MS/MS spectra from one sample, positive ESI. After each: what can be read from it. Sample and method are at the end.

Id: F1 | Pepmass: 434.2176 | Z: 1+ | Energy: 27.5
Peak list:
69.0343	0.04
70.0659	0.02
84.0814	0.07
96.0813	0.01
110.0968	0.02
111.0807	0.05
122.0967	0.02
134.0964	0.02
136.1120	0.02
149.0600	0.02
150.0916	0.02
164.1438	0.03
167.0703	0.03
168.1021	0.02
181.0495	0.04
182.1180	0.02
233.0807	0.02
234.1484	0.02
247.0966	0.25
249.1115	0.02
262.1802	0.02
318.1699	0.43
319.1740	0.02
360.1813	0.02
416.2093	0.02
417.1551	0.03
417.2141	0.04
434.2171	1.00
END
Likely formula C23H31NO7 ([M+H]+, ion C23H32NO7+).
Structure candidates for C23H31NO7 [M+H]+, most likely first: COC1=C(C)C(=O)OC1=C1OC2CCC[N+]3([O-])C(C4CC(C)C(=O)O4)CCC3C2C1C (in silico) (15%); something else (85%)

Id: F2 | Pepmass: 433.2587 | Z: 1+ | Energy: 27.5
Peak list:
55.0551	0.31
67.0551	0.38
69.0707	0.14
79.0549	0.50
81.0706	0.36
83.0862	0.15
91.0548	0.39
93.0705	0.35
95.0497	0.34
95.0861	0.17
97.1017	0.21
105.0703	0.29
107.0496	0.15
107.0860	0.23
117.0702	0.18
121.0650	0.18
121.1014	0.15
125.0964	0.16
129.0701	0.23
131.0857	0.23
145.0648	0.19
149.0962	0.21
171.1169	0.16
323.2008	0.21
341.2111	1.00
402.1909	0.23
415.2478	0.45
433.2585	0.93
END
The ion is C25H37O6+.

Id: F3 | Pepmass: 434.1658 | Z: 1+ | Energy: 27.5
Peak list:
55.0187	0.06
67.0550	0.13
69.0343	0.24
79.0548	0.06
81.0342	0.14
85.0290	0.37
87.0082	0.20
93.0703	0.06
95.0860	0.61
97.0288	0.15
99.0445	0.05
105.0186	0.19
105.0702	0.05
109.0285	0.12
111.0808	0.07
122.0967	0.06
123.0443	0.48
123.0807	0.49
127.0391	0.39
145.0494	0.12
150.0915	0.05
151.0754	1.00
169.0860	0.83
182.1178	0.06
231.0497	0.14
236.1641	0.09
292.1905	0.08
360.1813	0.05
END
Likely formula C18H24O11 ([M+NH4]+, ion C18H28NO11+).

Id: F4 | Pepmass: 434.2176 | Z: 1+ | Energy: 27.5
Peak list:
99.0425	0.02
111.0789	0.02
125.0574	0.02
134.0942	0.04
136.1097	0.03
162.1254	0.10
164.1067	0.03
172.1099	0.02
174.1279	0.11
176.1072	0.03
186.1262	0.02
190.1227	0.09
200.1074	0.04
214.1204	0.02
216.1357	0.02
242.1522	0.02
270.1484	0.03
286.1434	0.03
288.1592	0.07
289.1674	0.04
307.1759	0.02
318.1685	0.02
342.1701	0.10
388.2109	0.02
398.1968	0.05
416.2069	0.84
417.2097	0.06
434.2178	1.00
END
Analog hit: Protostemotinine | COC1=C(C)C(=O)OC12C(=O)C(C)=C1CCCCN3C(C4CC(C)C(=O)O4)CCC132 | [M+H]+ | delta +18.0106 | +H2O. That gives C23H32NO7+. The scaffold is a hypothesis.

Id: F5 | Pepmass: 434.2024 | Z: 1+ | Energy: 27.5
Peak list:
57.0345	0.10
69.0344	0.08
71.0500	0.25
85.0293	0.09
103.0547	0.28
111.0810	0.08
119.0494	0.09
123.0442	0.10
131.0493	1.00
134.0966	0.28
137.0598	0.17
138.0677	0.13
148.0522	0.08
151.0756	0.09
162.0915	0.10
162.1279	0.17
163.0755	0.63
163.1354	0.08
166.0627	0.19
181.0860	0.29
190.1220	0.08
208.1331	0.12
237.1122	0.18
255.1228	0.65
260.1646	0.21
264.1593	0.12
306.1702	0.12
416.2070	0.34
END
The ion is C19H32NO10+.

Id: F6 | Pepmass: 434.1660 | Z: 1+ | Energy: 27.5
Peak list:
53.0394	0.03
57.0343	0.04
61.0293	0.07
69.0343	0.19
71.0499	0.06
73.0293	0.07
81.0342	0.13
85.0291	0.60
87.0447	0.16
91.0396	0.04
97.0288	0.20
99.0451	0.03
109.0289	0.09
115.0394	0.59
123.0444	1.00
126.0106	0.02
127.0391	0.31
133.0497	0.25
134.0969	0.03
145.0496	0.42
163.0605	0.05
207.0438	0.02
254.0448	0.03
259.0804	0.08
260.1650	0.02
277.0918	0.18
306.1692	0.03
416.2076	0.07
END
Likely formula C18H24O11 ([M+NH4]+, ion C18H28NO11+). Class: Organooxygen compounds.
Structure candidates for C18H24O11 [M+NH4]+, most likely first: O=C(OC1OC(COC2OCC(O)C(O)C2O)C(O)C(O)C1O)c1ccccc1 (49%); Paeonicluside, O=Cc1ccccc1OC1OC(COC2OCC(O)C(O)C2O)C(O)C(O)C1O (7%); something else (44%)

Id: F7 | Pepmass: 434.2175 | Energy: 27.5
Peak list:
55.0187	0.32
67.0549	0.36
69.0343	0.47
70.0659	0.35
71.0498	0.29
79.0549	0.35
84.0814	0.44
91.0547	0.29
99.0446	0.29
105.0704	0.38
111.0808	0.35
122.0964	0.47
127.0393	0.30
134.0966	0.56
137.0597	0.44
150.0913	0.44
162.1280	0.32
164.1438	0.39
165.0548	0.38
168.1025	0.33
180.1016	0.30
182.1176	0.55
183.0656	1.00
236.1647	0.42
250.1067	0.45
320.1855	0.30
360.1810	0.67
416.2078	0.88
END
Unknown.

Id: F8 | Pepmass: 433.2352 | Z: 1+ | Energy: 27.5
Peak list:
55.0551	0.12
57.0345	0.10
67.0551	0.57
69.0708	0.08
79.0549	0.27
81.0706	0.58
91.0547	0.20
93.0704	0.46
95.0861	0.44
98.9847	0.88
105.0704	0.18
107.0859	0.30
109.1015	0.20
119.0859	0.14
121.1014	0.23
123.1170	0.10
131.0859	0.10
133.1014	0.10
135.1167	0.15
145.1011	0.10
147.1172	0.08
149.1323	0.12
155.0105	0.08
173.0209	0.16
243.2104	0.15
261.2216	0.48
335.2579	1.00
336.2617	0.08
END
Fragment formulas: 335.2579 C21H35O3+, 261.2216 C18H29O+, 98.9847 H4O4P+, 93.0704 C7H9+, 81.0706 C6H9+, 67.0551 C5H7+. Likely formula C21H37O7P ([M+H]+, ion C21H38O7P+). Class: Glycerophospholipids.

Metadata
Organism listed for the study: Stemona japonica
Instrument: Q Exactive
Dataset: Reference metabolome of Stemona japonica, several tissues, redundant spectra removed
